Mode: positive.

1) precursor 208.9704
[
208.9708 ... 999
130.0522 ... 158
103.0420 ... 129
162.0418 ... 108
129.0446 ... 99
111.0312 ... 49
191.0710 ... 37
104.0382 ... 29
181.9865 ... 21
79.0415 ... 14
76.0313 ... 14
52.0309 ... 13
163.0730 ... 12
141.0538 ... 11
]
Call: C8H6BrN2+; most likely C8H5BrN2 as [M+H]+. No structure assigned. Estimated probability 0.97. RT 16.3 min.

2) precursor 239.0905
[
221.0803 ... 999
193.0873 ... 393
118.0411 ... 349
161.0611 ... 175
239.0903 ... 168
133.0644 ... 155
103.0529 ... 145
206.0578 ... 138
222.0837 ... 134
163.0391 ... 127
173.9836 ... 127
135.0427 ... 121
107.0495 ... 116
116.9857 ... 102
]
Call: Peaks explained: 221.0803 C12H13O4+, 133.0644 C9H9O+. Composition C12H15O5+; not identified further. Estimated probability 1.00. RT 16.3 min.

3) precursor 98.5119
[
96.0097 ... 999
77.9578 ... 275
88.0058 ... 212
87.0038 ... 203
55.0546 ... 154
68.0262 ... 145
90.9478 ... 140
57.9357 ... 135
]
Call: Unknown. RT 16.3 min.

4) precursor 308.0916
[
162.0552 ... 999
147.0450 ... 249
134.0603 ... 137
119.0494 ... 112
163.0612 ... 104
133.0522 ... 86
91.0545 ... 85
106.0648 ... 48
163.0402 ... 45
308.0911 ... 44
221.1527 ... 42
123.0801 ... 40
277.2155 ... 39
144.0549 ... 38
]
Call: Unknown. RT 16.4 min.

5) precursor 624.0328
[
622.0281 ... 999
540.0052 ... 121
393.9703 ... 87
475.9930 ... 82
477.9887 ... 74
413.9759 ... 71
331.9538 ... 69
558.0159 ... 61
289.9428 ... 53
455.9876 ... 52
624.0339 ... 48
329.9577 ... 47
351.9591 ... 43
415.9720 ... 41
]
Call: No annotation. RT 16.4 min.

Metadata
Sample origin: Stereospermum acuminatissimum
Study design: Dereplication of iridoid-type compounds in an extract of Stereospermum acuminatissimum using GNPS molecular networking.
Dataset: extraction of irridoids from stereospermum genus.
